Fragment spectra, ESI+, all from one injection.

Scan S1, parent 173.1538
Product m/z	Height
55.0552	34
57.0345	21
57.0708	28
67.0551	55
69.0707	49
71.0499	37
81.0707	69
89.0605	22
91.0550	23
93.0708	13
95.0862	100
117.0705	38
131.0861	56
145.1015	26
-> Composition C10H21O2+; not identified further. (p = 1.00). tR 10 s.

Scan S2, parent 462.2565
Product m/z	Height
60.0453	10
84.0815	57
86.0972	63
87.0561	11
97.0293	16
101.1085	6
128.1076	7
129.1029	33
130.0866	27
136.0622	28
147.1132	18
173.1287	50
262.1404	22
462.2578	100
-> Likely formula C19H35N5O8 ([M+H]+, ion C19H36N5O8+). Class: Polypeptides. (p = 0.97). tR 28 s.
Structure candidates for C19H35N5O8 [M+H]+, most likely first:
- CC(C)CC(NC(=O)C(N)CO)C(=O)NC(CC(=O)O)C(=O)NC(CCCCN)C(=O)O (in silico), p=8%
- CCC(C)C(NC(=O)C(N)CO)C(=O)NC(CC(=O)O)C(=O)NC(CCCCN)C(=O)O (in silico), p=5%
- other, p=87%

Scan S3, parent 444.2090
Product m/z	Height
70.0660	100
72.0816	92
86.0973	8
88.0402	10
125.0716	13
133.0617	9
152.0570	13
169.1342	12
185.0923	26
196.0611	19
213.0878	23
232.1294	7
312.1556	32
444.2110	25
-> Likely formula C18H29N5O8 ([M+H]+, ion C18H30N5O8+). Class: Polypeptides. (p = 0.98). tR 29 s.
Structure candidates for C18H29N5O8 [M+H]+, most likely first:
- CC(C)C(NC(=O)C1CCCN1C(=O)C(N)CC(=O)O)C(=O)NC(CC(N)=O)C(=O)O (in silico), p=18%
- other, p=82%

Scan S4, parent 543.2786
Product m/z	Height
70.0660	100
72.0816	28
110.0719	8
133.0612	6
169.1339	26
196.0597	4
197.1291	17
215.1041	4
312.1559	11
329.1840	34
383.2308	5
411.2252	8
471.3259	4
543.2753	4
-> Likely formula C23H38N6O9 ([M+H]+, ion C23H39N6O9+). Class: Polypeptides. (p = 0.98). tR 104 s.
Structure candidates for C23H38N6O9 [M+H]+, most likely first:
- CC(C)C(N)C(=O)NC(CC(=O)O)C(=O)N1CCCC1C(=O)NC(C(=O)NC(CC(N)=O)C(=O)O)C(C)C (in silico), p=20%
- other, p=80%

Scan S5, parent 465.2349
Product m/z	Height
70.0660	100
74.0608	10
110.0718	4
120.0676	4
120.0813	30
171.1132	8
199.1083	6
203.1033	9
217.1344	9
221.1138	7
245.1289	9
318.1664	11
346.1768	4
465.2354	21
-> Likely formula C22H32N4O7 ([M+H]+, ion C22H33N4O7+). Class: Polypeptides. (p = 0.98). tR 130 s.
Structure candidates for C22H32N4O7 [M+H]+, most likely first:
- CC(O)C(NC(=O)C(NC(=O)C1CCCN1C(=O)C(N)Cc1ccccc1)C(C)O)C(=O)O (in silico), p=20%
- other, p=80%

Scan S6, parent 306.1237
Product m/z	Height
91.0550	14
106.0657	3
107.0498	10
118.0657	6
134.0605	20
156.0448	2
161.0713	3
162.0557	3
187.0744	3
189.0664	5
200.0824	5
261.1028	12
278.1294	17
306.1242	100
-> Likely formula C18H15N3O2 ([M+H]+, ion C18H16N3O2+). (p = 0.94). tR 155 s.
Structure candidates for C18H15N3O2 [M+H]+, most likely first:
- O=C1C(NC=Cc2ccc(O)cc2)=CC2=NCCc3c[nH]c1c32, p=26%
- other, p=74%

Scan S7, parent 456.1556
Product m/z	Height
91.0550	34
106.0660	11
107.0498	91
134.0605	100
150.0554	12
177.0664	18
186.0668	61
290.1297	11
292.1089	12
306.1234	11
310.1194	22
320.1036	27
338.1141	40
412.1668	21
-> Best ion formula, uncertain: C26H22N3O5+. (p = 0.65). tR 161 s.
Structure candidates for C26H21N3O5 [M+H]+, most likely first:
- coelenterazine dioxetanone, O=C1OOC1(Cc1ccc(O)cc1)Nc1ncc(-c2ccc(O)cc2)nc1Cc1ccccc1, p=29%
- other, p=71%

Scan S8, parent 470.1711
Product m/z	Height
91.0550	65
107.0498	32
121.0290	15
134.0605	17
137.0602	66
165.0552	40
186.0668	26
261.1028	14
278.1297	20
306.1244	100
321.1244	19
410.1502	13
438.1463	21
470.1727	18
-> Composition C27H24N3O5+; not identified further. (p = 0.95). tR 162 s.
Structure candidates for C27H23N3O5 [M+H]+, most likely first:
- COC(c1ccc(O)cc1)C1(O)N=C2C(Cc3ccccc3)=NC(c3ccc(O)cc3)=CN2C1=O (in silico), p=15%
- COOC1(Cc2ccc(O)cc2)N=C2C(Cc3ccccc3)=NC(c3ccc(O)cc3)=CN2C1=O, p=3%
- other, p=82%

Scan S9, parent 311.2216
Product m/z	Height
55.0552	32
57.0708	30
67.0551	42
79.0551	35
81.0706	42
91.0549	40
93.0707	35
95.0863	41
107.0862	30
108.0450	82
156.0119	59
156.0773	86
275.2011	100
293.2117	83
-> Composition C18H31O4+; not identified further. (p = 1.00). tR 163 s.

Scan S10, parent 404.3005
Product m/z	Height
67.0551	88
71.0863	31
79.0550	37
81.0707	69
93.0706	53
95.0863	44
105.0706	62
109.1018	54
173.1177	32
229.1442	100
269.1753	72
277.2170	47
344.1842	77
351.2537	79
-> Likely formula C21H38O6 ([M+NH4]+, ion C21H42NO6+). (p = 0.97). tR 167 s.

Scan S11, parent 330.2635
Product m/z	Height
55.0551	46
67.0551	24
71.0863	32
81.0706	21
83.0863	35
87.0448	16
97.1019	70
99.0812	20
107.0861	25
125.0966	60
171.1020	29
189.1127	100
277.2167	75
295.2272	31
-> Composition C18H36NO4+; not identified further. Class: Fatty Acyls. (p = 1.00). tR 168 s.

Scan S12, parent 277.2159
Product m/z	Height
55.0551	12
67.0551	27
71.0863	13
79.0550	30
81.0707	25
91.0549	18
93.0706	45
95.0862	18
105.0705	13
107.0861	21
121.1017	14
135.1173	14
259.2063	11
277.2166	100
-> Composition C18H29O2+; not identified further. (p = 1.00) Possibly an in-source product of S11. tR 171 s.

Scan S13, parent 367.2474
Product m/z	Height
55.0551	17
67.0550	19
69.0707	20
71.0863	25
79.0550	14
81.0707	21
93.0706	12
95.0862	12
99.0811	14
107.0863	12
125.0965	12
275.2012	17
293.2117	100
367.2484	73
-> Composition C21H35O5+; not identified further. (p = 0.96). tR 171 s.

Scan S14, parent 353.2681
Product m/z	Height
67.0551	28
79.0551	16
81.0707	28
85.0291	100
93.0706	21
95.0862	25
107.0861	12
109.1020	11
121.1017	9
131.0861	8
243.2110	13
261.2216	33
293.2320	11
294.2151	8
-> Composition C21H37O4+; not identified further. (p = 1.00). tR 175 s.

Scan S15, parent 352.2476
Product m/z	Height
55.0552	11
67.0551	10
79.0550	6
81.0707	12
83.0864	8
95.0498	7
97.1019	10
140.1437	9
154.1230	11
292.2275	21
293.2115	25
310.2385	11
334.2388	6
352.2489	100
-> Composition C20H34NO4+; not identified further. (p = 0.99). tR 176 s.

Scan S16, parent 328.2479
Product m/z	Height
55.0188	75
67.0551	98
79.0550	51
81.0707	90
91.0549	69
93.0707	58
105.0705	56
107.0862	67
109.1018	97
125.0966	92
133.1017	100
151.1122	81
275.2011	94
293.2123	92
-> Composition C18H34NO4+; not identified further. (p = 1.00). tR 180 s.

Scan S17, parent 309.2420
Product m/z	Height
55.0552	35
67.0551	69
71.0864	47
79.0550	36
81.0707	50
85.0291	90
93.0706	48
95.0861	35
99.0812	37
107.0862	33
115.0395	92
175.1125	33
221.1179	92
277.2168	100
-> Composition C19H33O3+; not identified further. (p = 0.92). tR 182 s.

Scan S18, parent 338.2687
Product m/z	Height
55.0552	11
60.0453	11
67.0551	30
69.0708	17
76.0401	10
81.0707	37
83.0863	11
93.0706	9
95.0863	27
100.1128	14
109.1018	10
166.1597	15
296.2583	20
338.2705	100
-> Composition C20H36NO3+; not identified further. (p = 1.00). tR 186 s.

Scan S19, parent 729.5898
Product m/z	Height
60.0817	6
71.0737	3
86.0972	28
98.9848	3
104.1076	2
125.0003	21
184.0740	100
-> Fragments are those of a sphingomyelin. Mass fits SM 36:2;O2, C41H81N2O6P, as [M+H]+. tR 229 s.

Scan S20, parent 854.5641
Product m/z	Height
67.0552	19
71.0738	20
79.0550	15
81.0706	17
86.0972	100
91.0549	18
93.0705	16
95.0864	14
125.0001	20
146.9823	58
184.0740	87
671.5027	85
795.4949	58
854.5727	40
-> Likely formula C48H82NO8P ([M+Na]+, ion C48H82NNaO8P+). Class: Glycerophospholipids. (p = 0.90). tR 231 s.

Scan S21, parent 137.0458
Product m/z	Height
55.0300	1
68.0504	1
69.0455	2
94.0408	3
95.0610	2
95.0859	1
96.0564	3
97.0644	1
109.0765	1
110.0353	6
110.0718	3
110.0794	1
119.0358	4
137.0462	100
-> Likely formula C5H4N4O ([M+H]+, ion C5H5N4O+). (p = 0.92). tR 232 s.
Structure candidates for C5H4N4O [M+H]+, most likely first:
- Allopurinol, Oc1ncnc2n[nH]cc12, p=9%
- Hypoxanthine, Oc1ncnc2nc[nH]c12, p=6%
- 9-hydroxypurine, On1cnc2cncnc21, p=6%
- other, p=79%

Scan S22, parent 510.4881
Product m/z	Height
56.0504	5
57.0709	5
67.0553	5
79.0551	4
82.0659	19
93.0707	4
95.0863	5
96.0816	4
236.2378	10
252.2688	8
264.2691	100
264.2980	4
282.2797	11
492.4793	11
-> Lipid: Cer 18:1;O2/14:0 (C32H63NO3, [M+H]+). tR 233 s.

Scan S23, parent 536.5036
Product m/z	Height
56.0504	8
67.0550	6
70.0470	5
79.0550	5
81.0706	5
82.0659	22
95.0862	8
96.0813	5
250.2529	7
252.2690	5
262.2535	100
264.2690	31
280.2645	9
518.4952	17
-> Lipid: Cer 34:2;O2 (C34H65NO3, [M+H]+). tR 234 s.

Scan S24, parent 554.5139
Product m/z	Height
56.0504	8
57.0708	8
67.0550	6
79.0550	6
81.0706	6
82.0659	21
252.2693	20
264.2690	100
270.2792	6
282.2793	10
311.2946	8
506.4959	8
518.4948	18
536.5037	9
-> Likely formula C34H67NO4 ([M+H]+, ion C34H68NO4+). Class: Sphingolipids. (p = 0.99). tR 235 s.

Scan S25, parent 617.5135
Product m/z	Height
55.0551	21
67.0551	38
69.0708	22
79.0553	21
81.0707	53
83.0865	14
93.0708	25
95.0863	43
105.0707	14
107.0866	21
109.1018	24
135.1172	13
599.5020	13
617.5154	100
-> Best ion formula, uncertain: C39H69O5+. (p = 0.70). tR 263 s.

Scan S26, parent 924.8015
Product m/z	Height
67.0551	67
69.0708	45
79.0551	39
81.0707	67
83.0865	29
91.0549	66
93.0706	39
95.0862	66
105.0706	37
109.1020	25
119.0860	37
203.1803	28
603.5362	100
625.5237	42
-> Lipid: TG 56:6 (C59H102O6, [M+NH4]+). tR 281 s.

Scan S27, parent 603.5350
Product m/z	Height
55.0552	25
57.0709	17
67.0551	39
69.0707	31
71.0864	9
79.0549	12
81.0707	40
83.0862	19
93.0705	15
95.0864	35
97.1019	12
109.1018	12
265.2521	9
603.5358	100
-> Likely formula C39H72O5 ([M+H-H2O]+, ion C39H71O4+). Class: Glycerolipids. (p = 0.94). tR 296 s.

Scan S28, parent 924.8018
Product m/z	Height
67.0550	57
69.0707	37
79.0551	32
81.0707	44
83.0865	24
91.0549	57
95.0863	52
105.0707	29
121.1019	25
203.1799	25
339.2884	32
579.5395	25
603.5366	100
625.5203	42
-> Level 3: TG 56:6 | C59H102O6 | [M+NH4]+. tR 303 s.

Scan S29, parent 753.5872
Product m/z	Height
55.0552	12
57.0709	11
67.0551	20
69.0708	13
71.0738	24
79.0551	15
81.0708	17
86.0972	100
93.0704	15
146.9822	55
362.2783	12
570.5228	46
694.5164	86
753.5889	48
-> Composition C41H83N2NaO6P+; not identified further. Class: Sphingolipids. (p = 0.99). tR 335 s.

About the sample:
Source: Mus musculus
Acquired on: Q Exactive Plus
Treatment: influenza A virus infection
Latitude and longitude as deposited: 35.19 N, 97.44 W
Material: lung tissue
Extract: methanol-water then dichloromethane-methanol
Health: influenza
Method: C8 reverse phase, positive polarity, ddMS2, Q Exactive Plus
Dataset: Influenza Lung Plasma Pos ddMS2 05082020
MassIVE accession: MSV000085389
